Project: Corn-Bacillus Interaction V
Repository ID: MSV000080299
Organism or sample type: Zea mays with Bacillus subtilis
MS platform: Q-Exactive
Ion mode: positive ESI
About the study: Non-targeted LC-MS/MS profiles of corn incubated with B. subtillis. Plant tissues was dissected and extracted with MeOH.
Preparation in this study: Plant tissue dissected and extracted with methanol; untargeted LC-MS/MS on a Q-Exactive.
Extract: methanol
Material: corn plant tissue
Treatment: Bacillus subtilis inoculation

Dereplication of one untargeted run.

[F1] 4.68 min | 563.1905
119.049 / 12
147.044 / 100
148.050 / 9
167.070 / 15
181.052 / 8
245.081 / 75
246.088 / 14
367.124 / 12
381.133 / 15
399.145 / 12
The ion is C31H31O10+.
Fragment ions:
119.049 = C8H7O+
147.044 = C9H7O2+
167.070 = C9H11O3+
245.081 = C14H13O4+
246.088 = C14H14O4+•
381.133 = C22H21O6+
399.145 = C22H23O7+
Candidates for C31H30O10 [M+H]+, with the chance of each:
COC(=O)C=Cc1cc(OC)c2c(c1)C(COC(=O)C=Cc1ccc(O)cc1)C(c1cc(OC)c(O)c(OC)c1)O2 (in silico) 8%
COc1cc(C=C(C=O)C(=Cc2cc(OC)c(O)c(OC)c2)COC(=O)C=Cc2ccc(O)cc2)cc(OC)c1O (in silico) 6%
not listed 86%

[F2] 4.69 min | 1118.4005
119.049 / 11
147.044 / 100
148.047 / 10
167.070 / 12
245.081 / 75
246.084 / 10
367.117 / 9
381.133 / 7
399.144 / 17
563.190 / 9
Unassigned.

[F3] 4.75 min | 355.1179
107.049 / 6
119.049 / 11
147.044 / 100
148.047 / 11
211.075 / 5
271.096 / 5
Likely formula C20H18O6 ([M+H]+, ion C20H19O6+). Class: Cinnamic acids and derivatives.
Fragment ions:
107.049 = C7H7O+
119.049 = C8H7O+
147.044 = C9H7O2+
211.075 = C14H11O2+
271.096 = C16H15O4+ loss of C4H4O2

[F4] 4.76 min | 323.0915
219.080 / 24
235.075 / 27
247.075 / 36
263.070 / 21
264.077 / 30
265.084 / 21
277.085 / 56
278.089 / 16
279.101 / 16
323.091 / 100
Likely formula C19H14O5 ([M+H]+, ion C19H15O5+).
Fragment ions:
219.080 = C16H11O+
235.075 = C16H11O2+ loss of C3H4O3
247.075 = C17H11O2+ loss of C2H4O3
263.070 = C17H11O3+ loss of C2H4O2
264.077 = C17H12O3+•
277.085 = C18H13O3+ loss of CH2O2
279.101 = C18H15O3+ loss of CO2
323.091 = precursor

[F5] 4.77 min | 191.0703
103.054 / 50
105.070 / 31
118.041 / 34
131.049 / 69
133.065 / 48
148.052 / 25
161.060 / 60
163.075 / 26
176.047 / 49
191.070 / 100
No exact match. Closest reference: Hydrastinine, CN1CCc2cc3c(cc2C1O)OCO3 ([M+H-H2O]+ 190.0863), shifted by +0.9840 (+O -HN). That gives C11H11O3+. The link is tentative.
Fragment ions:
103.054 = C8H7+ loss of C3H4O3
105.070 = C8H9+ loss of C3H2O3
118.041 = C8H6O+•
131.049 = C9H7O+ loss of C2H4O2
133.065 = C9H9O+ loss of C2H2O2
148.052 = C9H8O2+•
161.060 = C10H9O2+ loss of CH2O
163.075 = C10H11O2+ loss of CO
176.047 = C10H8O3+•
191.070 = precursor

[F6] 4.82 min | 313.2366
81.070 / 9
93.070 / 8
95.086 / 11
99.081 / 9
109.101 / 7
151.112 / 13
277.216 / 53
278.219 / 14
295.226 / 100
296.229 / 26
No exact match. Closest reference: FA 18:2;O ([M+H]+ 297.2424), shifted by +15.9949 (+O). Likely C18H32O4, observed as [M+H]+. The formula is firmer than the structure.
Fragment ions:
81.070 = C6H9+
93.070 = C7H9+
95.086 = C7H11+
99.081 = C6H11O+
109.101 = C8H13+
151.112 = C10H15O+
277.216 = C18H29O2+ loss of 2 H2O
295.226 = C18H31O3+ loss of H2O

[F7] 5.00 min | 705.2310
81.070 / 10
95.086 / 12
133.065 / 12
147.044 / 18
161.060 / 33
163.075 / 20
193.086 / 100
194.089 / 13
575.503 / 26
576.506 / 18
Likely formula C39H38O11 ([M+Na]+, ion C39H38NaO11+).
Fragment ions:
81.070 = C6H9+
95.086 = C7H11+
133.065 = C9H9O+
147.044 = C9H7O2+
161.060 = C10H9O2+
163.075 = C10H11O2+
193.086 = C11H13O3+

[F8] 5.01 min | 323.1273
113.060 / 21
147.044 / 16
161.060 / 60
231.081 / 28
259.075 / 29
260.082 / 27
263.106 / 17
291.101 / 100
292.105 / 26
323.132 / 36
The ion is C20H19O4+.
Fragment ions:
113.060 = C6H9O2+
147.044 = C9H7O2+
161.060 = C10H9O2+
231.081 = C17H11O+ loss of C3H8O3
259.075 = C18H11O2+ loss of C2H8O2
263.106 = C18H15O2+ loss of C2H4O2
291.101 = C19H15O3+ loss of CH4O

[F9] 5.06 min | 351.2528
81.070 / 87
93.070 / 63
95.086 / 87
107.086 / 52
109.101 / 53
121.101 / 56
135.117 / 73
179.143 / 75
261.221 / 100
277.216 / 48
The ion is C21H35O4+. May be an in-source fragment.
Fragment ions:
81.070 = C6H9+
93.070 = C7H9+
95.086 = C7H11+
107.086 = C8H11+
109.101 = C8H13+
121.101 = C9H13+
135.117 = C10H15+
179.143 = C12H19O+
261.221 = C18H29O+ loss of C3H6O3
277.216 = C18H29O2+ loss of C3H6O2

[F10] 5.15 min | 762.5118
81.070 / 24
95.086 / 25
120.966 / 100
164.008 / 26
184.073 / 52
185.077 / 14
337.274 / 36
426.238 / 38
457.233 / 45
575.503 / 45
Formula only (level 4): ion C43H73NO8P+; adduct uncertain.
Fragment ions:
81.070 = C6H9+
95.086 = C7H11+
184.073 = C5H15NO4P+
337.274 = C21H37O3+
575.503 = C37H67O4+

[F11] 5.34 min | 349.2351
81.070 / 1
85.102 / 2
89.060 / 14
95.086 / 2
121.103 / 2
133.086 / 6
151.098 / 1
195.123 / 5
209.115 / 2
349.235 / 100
Likely formula C19H34O4 ([M+Na]+, ion C19H34NaO4+). Another ion of the same compound would help confirm this.
Fragment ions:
81.070 = C6H9+
85.102 = C6H13+
95.086 = C7H11+
209.115 = C10H18NaO3+
349.235 = precursor

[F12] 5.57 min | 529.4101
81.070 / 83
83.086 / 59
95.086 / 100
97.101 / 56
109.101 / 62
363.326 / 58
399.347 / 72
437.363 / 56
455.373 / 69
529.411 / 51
Best ion formula, uncertain: C30H57O7+.
Fragment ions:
81.070 = C6H9+
83.086 = C6H11+
95.086 = C7H11+
97.101 = C7H13+
109.101 = C8H13+
363.326 = C24H43O2+
399.347 = C24H47O4+
437.363 = C27H49O4+ loss of C3H8O3
455.373 = C27H51O5+ loss of C3H6O2
529.411 = precursor

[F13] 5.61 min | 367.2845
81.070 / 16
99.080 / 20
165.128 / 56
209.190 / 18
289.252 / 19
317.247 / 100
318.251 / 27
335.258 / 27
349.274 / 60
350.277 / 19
The ion is C22H39O4+.
Fragment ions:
81.070 = C6H9+
99.080 = C6H11O+
165.128 = C11H17O+
209.190 = C14H25O+
289.252 = C20H33O+ loss of C2H6O3
317.247 = C21H33O2+ loss of CH6O2
335.258 = C21H35O3+ loss of CH4O
349.274 = C22H37O3+ loss of H2O

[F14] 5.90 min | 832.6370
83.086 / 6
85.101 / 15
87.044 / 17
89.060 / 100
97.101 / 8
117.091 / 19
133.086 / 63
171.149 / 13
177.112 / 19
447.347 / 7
Likely formula C42H86O14 ([M+NH4]+, ion C42H90NO14+). Class: Organooxygen compounds.
Fragment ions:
83.086 = C6H11+
85.101 = C6H13+
87.044 = C4H7O2+
89.060 = C4H9O2+
97.101 = C7H13+
117.091 = C6H13O2+
133.086 = C6H13O3+
177.112 = C8H17O4+
447.347 = C28H47O4+
Candidates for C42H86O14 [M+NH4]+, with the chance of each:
CCCCCCCCCCCCCCCCOCCOCCOCCOCCOCCOCCOCCOCCOCCOCCOCCOCCOCCO 30%
not listed 70%

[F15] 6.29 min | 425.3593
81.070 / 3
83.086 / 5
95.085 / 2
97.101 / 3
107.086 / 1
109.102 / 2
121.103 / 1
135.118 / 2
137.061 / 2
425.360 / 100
Likely formula C24H50O4 ([M+Na]+, ion C24H50NaO4+). Class: Organooxygen compounds. Another ion of the same compound would help confirm this.
Fragment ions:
81.070 = C6H9+
83.086 = C6H11+
95.085 = C7H11+
97.101 = C7H13+
107.086 = C8H11+
425.360 = precursor

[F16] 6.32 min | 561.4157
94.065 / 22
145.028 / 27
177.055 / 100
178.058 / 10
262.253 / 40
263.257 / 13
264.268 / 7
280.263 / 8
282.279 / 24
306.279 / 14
Likely formula C34H56O6 ([M+H]+, ion C34H57O6+). Class: Cinnamic acids and derivatives.
Fragment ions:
145.028 = C9H5O2+
177.055 = C10H9O3+

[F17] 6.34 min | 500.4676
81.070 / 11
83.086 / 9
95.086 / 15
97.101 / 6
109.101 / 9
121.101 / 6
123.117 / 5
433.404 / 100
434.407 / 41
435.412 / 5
Likely formula C30H58O4 ([M+NH4]+, ion C30H62NO4+).
Fragment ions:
81.070 = C6H9+
83.086 = C6H11+
95.086 = C7H11+
97.101 = C7H13+
109.101 = C8H13+
121.101 = C9H13+
123.117 = C9H15+
433.404 = C29H53O2+ loss of CH9NO2

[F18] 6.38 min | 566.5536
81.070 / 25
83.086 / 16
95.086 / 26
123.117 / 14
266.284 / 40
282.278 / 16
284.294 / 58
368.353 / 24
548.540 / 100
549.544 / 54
Likely formula C36H71NO3 ([M+H]+, ion C36H72NO3+). Class: Sphingolipids.
Fragment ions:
81.070 = C6H9+
83.086 = C6H11+
95.086 = C7H11+
123.117 = C9H15+
266.284 = C18H36N+
282.278 = C18H36NO+
284.294 = C18H38NO+
368.353 = C23H46NO2+
548.540 = C36H70NO2+ loss of H2O

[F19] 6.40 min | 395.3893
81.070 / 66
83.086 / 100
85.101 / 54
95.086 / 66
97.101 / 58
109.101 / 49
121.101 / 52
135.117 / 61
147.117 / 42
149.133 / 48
The ion is C26H51O2+. Class: Fatty Acyls.
Fragment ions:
81.070 = C6H9+
83.086 = C6H11+
85.101 = C6H13+
95.086 = C7H11+
97.101 = C7H13+
109.101 = C8H13+
121.101 = C9H13+
135.117 = C10H15+
147.117 = C11H15+
149.133 = C11H17+

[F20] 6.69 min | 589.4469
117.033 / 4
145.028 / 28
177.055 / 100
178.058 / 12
The ion is C36H61O6+. Class: Cinnamic acids and derivatives.
Fragment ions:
145.028 = C9H5O2+
177.055 = C10H9O3+

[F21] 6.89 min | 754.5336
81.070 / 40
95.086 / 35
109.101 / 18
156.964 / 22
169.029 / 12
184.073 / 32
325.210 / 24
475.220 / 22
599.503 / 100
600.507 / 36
Likely formula C42H76NO8P ([M+H]+, ion C42H77NO8P+). Class: Glycerophospholipids.
Fragment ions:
81.070 = C6H9+
95.086 = C7H11+
109.101 = C8H13+
184.073 = C5H15NO4P+
599.503 = C39H67O4+
Candidates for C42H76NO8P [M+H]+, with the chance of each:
CCCCCC=CCC=CCCCCCCCC(=O)OCC(COP(=O)(O)OCCNC)OC(=O)CCCCCCCC=CCC=CCCCCC 16%
not listed 84%

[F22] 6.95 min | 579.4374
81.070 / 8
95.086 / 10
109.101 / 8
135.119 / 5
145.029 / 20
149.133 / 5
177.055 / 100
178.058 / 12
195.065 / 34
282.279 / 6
The ion is C38H59O4+. Class: Steroids and steroid derivatives.
Fragment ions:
81.070 = C6H9+
95.086 = C7H11+
109.101 = C8H13+
145.029 = C9H5O2+
149.133 = C11H17+
177.055 = C10H9O3+
195.065 = C10H11O4+
